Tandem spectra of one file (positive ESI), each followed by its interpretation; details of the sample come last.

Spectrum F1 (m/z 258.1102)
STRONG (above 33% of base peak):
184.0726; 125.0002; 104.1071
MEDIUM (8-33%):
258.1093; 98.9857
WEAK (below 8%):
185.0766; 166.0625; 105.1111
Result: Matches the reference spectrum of Glycero-3-phosphocholine. Formula C8H20NO6P, ion [M+H]+, structure C[N+](C)(C)CCOP(=O)([O-])OCC(O)CO. Observed at 0.3 min.
Assigned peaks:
- m/z 258.1093 C8H21NO6P+ (precursor)
- m/z 184.0726 C5H15NO4P+ phosphocholine head group
- m/z 166.0625 C5H13NO3P+
- m/z 125.0002 C2H6O4P+
- m/z 104.1071 C5H14NO+ choline

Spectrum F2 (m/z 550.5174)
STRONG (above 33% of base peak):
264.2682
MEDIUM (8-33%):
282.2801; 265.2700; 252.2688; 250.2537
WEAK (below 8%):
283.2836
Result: Lipid: Cer 18:1;O2/17:1 (C35H67NO3, [M+H]+). Observed at 9.2 min.
Assigned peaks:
- m/z 282.2801 C18H36NO+
- m/z 264.2682 C18H34N+
- m/z 252.2688 C17H34N+
- m/z 250.2537 C17H32N+

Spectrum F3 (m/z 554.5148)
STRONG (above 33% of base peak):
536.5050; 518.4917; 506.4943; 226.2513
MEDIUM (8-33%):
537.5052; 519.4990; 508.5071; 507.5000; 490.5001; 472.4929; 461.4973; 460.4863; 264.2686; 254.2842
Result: C34H68NO4+; most likely C34H67NO4 as [M+H]+. No structure assigned. Observed at 8.3 min.
Assigned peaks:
- m/z 536.5050 C34H66NO3+
- m/z 518.4917 C34H64NO2+
- m/z 508.5071 C33H66NO2+
- m/z 506.4943 C33H64NO2+
- m/z 490.5001 C33H64NO+
- m/z 460.4863 C32H62N+
- m/z 264.2686 C18H34N+
- m/z 254.2842 C17H36N+

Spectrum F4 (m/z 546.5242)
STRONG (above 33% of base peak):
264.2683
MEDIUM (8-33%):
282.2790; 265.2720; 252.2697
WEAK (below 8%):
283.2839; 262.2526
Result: Head-group and chain ions give ceramide: Cer 18:1;O2/18:1, C36H69NO3, [M+H-H2O]+. Observed at 9.4 min.
Assigned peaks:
- m/z 282.2790 C18H36NO+
- m/z 264.2683 C18H34N+

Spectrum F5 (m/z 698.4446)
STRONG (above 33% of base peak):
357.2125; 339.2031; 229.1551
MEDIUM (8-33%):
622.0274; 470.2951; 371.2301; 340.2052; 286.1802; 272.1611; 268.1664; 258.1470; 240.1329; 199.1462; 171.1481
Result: C33H60N7O9+; most likely C33H59N7O9 as [M+H]+. No structure assigned. Observed at 3.5 min.
Assigned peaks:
- m/z 339.2031 C16H27N4O4+
- m/z 286.1802 C18H24NO2+
- m/z 268.1664 C13H22N3O3+
- m/z 258.1470 C12H16N7+
- m/z 240.1329 C9H16N6O2+•
- m/z 229.1551 C11H21N2O3+

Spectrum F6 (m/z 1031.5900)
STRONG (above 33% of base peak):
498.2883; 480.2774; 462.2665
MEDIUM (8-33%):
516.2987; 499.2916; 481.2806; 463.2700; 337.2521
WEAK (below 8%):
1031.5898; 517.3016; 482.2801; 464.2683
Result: Composition C52H91N2O14S2+; not identified further. Observed at 4.2 min.
Assigned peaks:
- m/z 1031.5898 C52H91N2O14S2+ (precursor)
- m/z 498.2883 C26H44NO6S+
- m/z 462.2665 C26H40NO4S+

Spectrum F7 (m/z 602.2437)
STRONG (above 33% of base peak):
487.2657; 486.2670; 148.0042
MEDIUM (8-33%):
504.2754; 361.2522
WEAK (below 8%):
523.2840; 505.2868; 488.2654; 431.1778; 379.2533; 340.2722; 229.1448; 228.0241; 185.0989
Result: taurodeoxycholic acid 3-sulfate, CC(CCC(=O)NCCS(=O)(=O)O)C1CCC2C3CCC4CC(OS(=O)(=O)O)CCC4(C)C3CC(O)C12C or a close isomer (C26H45NO9S2, [M+Na]+). Observed at 4.1 min.
Ranked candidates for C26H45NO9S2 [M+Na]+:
- 0.35 taurodeoxycholic acid 3-sulfate, CC(CCC(=O)NCCS(=O)(=O)O)C1CCC2C3CCC4CC(OS(=O)(=O)O)CCC4(C)C3CC(O)C12C
- 0.08 Taurochenodeoxycholic acid 3-sulfate, CC(CCC(=O)NCCS(=O)(=O)O)C1CCC2C3C(O)CC4CC(OS(=O)(=O)O)CCC4(C)C3CCC12C
- 0.05 Taurochenodeoxycholic acid 7-sulfate, CC(CCC(=O)NCCS(=O)(=O)O)C1CCC2C3C(OS(=O)(=O)O)CC4CC(O)CCC4(C)C3CCC12C
- 0.52 none of these
Assigned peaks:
- m/z 504.2754 C26H43NNaO5S+
- m/z 488.2654 C22H43NNaO7S+
- m/z 148.0042 C2H7NNaO3S+

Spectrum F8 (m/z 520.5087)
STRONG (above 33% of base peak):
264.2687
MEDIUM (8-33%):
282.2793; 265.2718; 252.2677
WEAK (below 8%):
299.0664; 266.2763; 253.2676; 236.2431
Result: Cer 18:1;O2/16:0, C34H67NO3, [M+H-H2O]+; ceramide by its class-specific fragments. Observed at 9.3 min.
Assigned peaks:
- m/z 282.2793 C18H36NO+
- m/z 264.2687 C18H34N+
- m/z 252.2677 C17H34N+

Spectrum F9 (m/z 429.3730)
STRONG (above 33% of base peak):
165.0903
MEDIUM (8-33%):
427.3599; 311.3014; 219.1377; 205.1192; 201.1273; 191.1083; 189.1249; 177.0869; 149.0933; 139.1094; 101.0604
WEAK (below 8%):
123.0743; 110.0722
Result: Composition C29H49O2+; not identified further. Observed at 8.8 min.
Assigned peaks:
- m/z 219.1377 C14H19O2+
- m/z 201.1273 C14H17O+
- m/z 165.0903 C10H13O2+
- m/z 101.0604 C5H9O2+

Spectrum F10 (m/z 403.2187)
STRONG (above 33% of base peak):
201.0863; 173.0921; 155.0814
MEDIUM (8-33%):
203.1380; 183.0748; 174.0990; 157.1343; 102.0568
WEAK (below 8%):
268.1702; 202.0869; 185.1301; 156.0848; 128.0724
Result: C17H31N4O7+; most likely C17H30N4O7 as [M+H]+. No structure assigned. Observed at 0.9 min.
Assigned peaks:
- m/z 201.0863 C8H13N2O4+
- m/z 173.0921 C7H13N2O3+
- m/z 157.1343 C8H17N2O+
- m/z 155.0814 C7H11N2O2+

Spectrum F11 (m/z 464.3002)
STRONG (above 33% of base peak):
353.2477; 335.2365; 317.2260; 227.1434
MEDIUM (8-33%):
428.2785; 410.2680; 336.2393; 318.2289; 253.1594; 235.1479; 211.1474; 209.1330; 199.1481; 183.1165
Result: Composition C26H42NO6+; not identified further. Observed at 4.2 min.
Assigned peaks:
- m/z 428.2785 C26H38NO4+
- m/z 410.2680 C26H36NO3+
- m/z 353.2477 C24H33O2+
- m/z 335.2365 C24H31O+
- m/z 317.2260 C24H29+
- m/z 253.1594 C18H21O+
- m/z 235.1479 C18H19+
- m/z 227.1434 C16H19O+
- m/z 211.1474 C16H19+
- m/z 209.1330 C16H17+
- m/z 199.1481 C15H19+
- m/z 183.1165 C14H15+

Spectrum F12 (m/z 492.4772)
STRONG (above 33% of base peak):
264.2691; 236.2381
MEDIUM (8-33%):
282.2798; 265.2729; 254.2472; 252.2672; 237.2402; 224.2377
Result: [M+H-H2O]+ of Cer 32:1;O2, C32H63NO3 (rule-based lipid annotation). Only the total of carbons and double bonds is known. Observed at 8.9 min.
Assigned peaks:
- m/z 282.2798 C18H36NO+
- m/z 264.2691 C18H34N+
- m/z 254.2472 C16H32NO+
- m/z 236.2381 C16H30N+
- m/z 224.2377 C15H30N+

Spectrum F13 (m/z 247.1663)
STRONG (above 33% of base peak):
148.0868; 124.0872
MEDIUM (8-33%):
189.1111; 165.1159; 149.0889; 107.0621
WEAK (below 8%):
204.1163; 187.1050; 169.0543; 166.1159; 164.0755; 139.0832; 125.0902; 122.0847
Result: Composition C12H19N6+; not identified further. Another ion of the same compound would help confirm this. Observed at 12.2 min.
Assigned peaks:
- m/z 148.0868 C8H10N3+
- m/z 124.0872 C6H10N3+

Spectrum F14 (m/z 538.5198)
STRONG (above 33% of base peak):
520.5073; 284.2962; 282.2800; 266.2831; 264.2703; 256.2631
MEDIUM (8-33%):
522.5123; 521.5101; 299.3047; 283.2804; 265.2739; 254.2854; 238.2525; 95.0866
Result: [M+H]+ of Cer 18:1;O2/16:0, C34H67NO3 (rule-based lipid annotation). Double-bond positions are not determined. Observed at 9.1 min.
Assigned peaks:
- m/z 520.5073 C34H66NO2+
- m/z 282.2800 C18H36NO+
- m/z 256.2631 C16H34NO+
- m/z 254.2854 C17H36N+
- m/z 238.2525 C16H32N+

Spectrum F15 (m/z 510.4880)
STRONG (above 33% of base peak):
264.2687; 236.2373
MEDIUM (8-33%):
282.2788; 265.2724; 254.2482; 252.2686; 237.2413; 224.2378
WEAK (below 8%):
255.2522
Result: Fragments are those of a ceramide. Mass fits Cer 32:1;O2, C32H63NO3, as [M+H]+. Observed at 8.9 min.
Assigned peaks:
- m/z 282.2788 C18H36NO+
- m/z 264.2687 C18H34N+
- m/z 254.2482 C16H32NO+
- m/z 252.2686 C17H34N+
- m/z 236.2373 C16H30N+
- m/z 224.2378 C15H30N+

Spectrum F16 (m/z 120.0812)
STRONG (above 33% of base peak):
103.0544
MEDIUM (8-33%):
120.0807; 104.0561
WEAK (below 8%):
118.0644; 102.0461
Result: Composition C8H10N+; not identified further. Observed at 0.5 min.
Assigned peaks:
- m/z 120.0807 C8H10N+ (precursor)
- m/z 103.0544 C8H7+

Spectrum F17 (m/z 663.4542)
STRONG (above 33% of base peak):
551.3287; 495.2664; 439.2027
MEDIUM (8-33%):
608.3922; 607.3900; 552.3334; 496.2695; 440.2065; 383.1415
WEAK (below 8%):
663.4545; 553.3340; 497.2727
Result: [M+H]+, C42H63O4P, CC(C)(C)c1ccc(OP(=O)(Oc2ccc(C(C)(C)C)cc2C(C)(C)C)Oc2ccc(C(C)(C)C)cc2C(C)(C)C)c(C(C)(C)C)c1, Tris(2,4-di-tert-butylphenyl)phosphate [level 2]. Observed at 9.8 min.
Assigned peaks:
- m/z 663.4545 C42H64O4P+ (precursor)
- m/z 607.3900 C38H56O4P+
- m/z 551.3287 C34H48O4P+
- m/z 495.2664 C30H40O4P+
- m/z 439.2027 C26H32O4P+
- m/z 383.1415 C22H24O4P+

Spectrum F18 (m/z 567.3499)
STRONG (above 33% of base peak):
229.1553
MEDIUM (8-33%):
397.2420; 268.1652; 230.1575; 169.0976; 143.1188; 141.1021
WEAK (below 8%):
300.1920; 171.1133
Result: C27H47N6O7+; most likely C27H46N6O7 as [M+H]+. No structure assigned. Observed at 3.3 min.
Assigned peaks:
- m/z 397.2420 C14H33N6O7+
- m/z 300.1920 C14H26N3O4+
- m/z 268.1652 C13H22N3O3+
- m/z 229.1553 C11H21N2O3+
- m/z 171.1133 C8H15N2O2+
- m/z 169.0976 C8H13N2O2+
- m/z 143.1188 C7H15N2O+
- m/z 141.1021 C7H13N2O+

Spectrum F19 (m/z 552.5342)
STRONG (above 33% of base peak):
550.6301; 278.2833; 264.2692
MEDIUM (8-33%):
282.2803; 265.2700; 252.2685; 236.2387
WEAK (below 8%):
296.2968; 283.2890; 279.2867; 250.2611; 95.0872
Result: [M+H]+ of Cer 35:1;O2, C35H69NO3 (rule-based lipid annotation). Observed at 9.5 min.
Assigned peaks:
- m/z 282.2803 C18H36NO+
- m/z 278.2833 C19H36N+
- m/z 264.2692 C18H34N+
- m/z 252.2685 C17H34N+

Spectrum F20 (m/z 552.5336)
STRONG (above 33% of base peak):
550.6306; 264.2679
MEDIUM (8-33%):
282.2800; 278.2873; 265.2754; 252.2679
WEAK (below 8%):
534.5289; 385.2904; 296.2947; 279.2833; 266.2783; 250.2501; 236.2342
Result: ceramide; Cer 18:1;O2/17:0; C35H69NO3; [M+H]+. Double-bond positions are not determined. Observed at 9.5 min.
Assigned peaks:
- m/z 282.2800 C18H36NO+
- m/z 264.2679 C18H34N+
- m/z 252.2679 C17H34N+

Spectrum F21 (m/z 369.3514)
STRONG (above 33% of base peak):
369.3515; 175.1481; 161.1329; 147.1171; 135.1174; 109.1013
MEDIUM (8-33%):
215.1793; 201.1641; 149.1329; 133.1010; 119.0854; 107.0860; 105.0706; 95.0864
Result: Composition C27H45+; not identified further. Likely class: Steroids and steroid derivatives. Observed at 9.2 min.
Assigned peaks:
- m/z 369.3515 C27H45+ (precursor)
- m/z 215.1793 C16H23+
- m/z 201.1641 C15H21+
- m/z 175.1481 C13H19+
- m/z 161.1329 C12H17+
- m/z 149.1329 C11H17+
- m/z 147.1171 C11H15+
- m/z 135.1174 C10H15+
- m/z 133.1010 C10H13+
- m/z 119.0854 C9H11+
- m/z 109.1013 C8H13+
- m/z 107.0860 C8H11+
- m/z 105.0706 C8H9+
- m/z 95.0864 C7H11+

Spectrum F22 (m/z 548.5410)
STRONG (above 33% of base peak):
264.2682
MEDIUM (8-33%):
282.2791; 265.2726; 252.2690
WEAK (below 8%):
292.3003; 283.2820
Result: Cer 18:1;O2/18:0, C36H71NO3, [M+H-H2O]+; ceramide by its class-specific fragments. Observed at 9.9 min.
Assigned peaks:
- m/z 282.2791 C18H36NO+
- m/z 264.2682 C18H34N+
- m/z 252.2690 C17H34N+

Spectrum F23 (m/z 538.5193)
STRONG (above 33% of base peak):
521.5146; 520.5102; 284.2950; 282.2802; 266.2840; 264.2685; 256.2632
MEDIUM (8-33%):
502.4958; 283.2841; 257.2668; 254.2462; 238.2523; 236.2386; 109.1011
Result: [M+H]+ of Cer 18:1;O2/16:0, C34H67NO3 (rule-based lipid annotation). Double-bond positions are not determined. Observed at 9.1 min.
Assigned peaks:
- m/z 520.5102 C34H66NO2+
- m/z 284.2950 C18H38NO+
- m/z 282.2802 C18H36NO+
- m/z 266.2840 C18H36N+
- m/z 264.2685 C18H34N+
- m/z 256.2632 C16H34NO+
- m/z 238.2523 C16H32N+
- m/z 109.1011 C8H13+

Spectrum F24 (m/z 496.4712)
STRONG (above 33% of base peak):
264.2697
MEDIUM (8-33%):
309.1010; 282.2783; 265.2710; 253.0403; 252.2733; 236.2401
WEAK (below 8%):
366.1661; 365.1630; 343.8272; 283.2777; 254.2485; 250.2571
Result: Cer 18:1;O2/13:0, C31H61NO3, [M+H]+; ceramide by its class-specific fragments. Observed at 8.7 min.
Assigned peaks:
- m/z 282.2783 C18H36NO+
- m/z 264.2697 C18H34N+

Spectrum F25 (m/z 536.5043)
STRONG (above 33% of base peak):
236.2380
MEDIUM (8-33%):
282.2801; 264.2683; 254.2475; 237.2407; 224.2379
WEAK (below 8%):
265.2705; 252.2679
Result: Level 3: Cer 34:2;O2 | C34H65NO3 | [M+H]+. Observed at 8.9 min.
Assigned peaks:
- m/z 282.2801 C18H36NO+
- m/z 264.2683 C18H34N+
- m/z 254.2475 C16H32NO+
- m/z 236.2380 C16H30N+
- m/z 224.2379 C15H30N+

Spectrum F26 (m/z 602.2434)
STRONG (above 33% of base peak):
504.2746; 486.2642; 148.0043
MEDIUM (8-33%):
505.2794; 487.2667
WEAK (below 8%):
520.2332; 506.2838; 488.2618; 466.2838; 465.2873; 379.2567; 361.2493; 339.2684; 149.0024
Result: C26H45NO9S2, [M+Na]+, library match (level 2). SMILES CC(CCC(=O)NCCS(=O)(=O)O)C1CCC2C3CCC4CC(OS(=O)(=O)O)CCC4(C)C3CC(O)C12C Alternative with the same formula: CC(CCC(=O)NCCS(=O)(=O)O)C1CCC2C3C(O)CC4CC(OS(=O)(=O)O)CCC4(C)C3CCC12C. Observed at 4.1 min.
Assigned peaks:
- m/z 504.2746 C26H43NNaO5S+
- m/z 466.2838 C22H44NO7S+
- m/z 149.0024 C6H6NaOS+
- m/z 148.0043 C2H7NNaO3S+

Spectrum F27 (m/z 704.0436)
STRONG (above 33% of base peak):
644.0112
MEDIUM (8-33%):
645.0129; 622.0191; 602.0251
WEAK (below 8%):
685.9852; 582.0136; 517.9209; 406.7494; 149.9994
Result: Level 4: C19H21ClF3N3O20 | [M+H]+. Observed at 14.0 min.
Assigned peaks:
- m/z 644.0112 C18H18ClF3NO19+
- m/z 602.0251 C19H15F3NO18+

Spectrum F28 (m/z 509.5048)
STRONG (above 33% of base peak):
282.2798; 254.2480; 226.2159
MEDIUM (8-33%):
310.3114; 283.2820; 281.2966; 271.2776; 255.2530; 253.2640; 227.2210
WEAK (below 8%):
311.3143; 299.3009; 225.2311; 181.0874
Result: C32H65N2O2+; most likely C32H64N2O2 as [M+H]+. No structure assigned. Likely class: Fatty Acyls. Observed at 9.3 min.
Ranked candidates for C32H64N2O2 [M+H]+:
- 0.50 N-[2-(tetradecanoylamino)ethyl]hexadecanamide, CCCCCCCCCCCCCCCC(=O)NCCNC(=O)CCCCCCCCCCCCC
- 0.50 none of these
Assigned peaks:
- m/z 310.3114 C20H40NO+
- m/z 282.2798 C18H36NO+
- m/z 254.2480 C16H32NO+
- m/z 253.2640 C16H33N2+
- m/z 226.2159 C14H28NO+

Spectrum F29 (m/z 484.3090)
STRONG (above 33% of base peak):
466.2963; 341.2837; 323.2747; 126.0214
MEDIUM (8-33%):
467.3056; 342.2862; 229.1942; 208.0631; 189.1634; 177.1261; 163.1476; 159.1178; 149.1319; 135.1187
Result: C26H45NO5S, seen as [M+H]+. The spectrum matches Taurolithocholic acid, CC(CCC(=O)NCCS(=O)(=O)O)C1CCC2C3CCC4CC(O)CCC4(C)C3CCC12C (MSI level 2). Alternative with the same formula: CC(CCC(=O)NCCS(=O)(=O)O)C1CCC2C3CCC4CCCCC4(C)C3CC(O)C12C. Observed at 5.2 min.
Assigned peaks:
- m/z 467.3056 C26H45NO4S+•
- m/z 341.2837 C24H37O+
- m/z 323.2747 C24H35+
- m/z 229.1942 C17H25+
- m/z 208.0631 C7H14NO4S+
- m/z 189.1634 C14H21+
- m/z 163.1476 C12H19+
- m/z 159.1178 C12H15+
- m/z 149.1319 C11H17+
- m/z 126.0214 C2H8NO3S+

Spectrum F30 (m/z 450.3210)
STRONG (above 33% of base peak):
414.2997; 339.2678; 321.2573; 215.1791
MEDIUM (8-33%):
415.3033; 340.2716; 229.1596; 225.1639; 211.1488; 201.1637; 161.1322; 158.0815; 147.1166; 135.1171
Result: Composition C26H44NO5+; not identified further. May be an in-source fragment. Observed at 5.1 min.
Assigned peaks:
- m/z 414.2997 C26H40NO3+
- m/z 339.2678 C24H35O+
- m/z 321.2573 C24H33+
- m/z 229.1596 C16H21O+
- m/z 225.1639 C17H21+
- m/z 215.1791 C16H23+
- m/z 211.1488 C16H19+
- m/z 201.1637 C15H21+
- m/z 161.1322 C12H17+
- m/z 158.0815 C7H12NO3+
- m/z 147.1166 C11H15+
- m/z 135.1171 C10H15+

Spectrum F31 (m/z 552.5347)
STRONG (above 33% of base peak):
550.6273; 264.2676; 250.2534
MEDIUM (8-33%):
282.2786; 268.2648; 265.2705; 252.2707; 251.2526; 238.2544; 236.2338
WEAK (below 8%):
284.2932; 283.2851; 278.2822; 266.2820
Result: [M+H]+ of Cer 35:1;O2, C35H69NO3 (rule-based lipid annotation). Observed at 9.6 min.
Assigned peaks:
- m/z 282.2786 C18H36NO+
- m/z 250.2534 C17H32N+

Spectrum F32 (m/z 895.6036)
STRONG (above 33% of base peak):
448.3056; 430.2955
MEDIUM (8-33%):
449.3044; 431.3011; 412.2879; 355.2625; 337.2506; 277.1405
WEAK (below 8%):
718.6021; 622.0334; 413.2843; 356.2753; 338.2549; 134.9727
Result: Composition C52H83N2O10+; not identified further. Observed at 4.7 min.
Assigned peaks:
- m/z 449.3044 C30H41O3+
- m/z 448.3056 C26H42NO5+
- m/z 430.2955 C26H40NO4+
- m/z 412.2879 C29H36N2+•
- m/z 355.2625 C24H35O2+
- m/z 277.1405 C11H21N2O6+

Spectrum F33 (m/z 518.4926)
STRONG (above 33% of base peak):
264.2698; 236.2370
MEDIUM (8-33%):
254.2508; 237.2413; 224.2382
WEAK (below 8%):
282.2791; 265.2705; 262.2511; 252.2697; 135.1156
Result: [M+H-H2O]+ of Cer 34:2;O2, C34H65NO3 (rule-based lipid annotation). Observed at 8.9 min.
Assigned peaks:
- m/z 282.2791 C18H36NO+
- m/z 252.2697 C17H34N+
- m/z 236.2370 C16H30N+
- m/z 224.2382 C15H30N+

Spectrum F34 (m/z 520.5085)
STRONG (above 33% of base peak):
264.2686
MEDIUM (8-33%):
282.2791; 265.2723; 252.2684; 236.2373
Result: Head-group and chain ions give ceramide: Cer 18:1;O2/16:0, C34H67NO3, [M+H-H2O]+. Double-bond positions are not determined. Observed at 9.4 min.
Assigned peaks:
- m/z 282.2791 C18H36NO+
- m/z 264.2686 C18H34N+
- m/z 252.2684 C17H34N+
- m/z 236.2373 C16H30N+

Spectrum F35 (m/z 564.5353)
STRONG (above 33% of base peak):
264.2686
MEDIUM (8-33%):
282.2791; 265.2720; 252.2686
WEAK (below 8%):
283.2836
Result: [M+H]+ of Cer 18:1;O2/18:1, C36H69NO3 (rule-based lipid annotation). Observed at 9.4 min.
Assigned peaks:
- m/z 282.2791 C18H36NO+
- m/z 264.2686 C18H34N+
- m/z 252.2686 C17H34N+

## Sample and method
Study organism: Chordata
Mass spectrometer: maXis
Sample: material: feces (bile acid extract); animal group: mammal; extract: methanol (100%); health: no disease reported; method: C18 reverse phase, ESI positive, maXis Impact HD
Title: TEST Bile Acids
Tags: Bile Acids
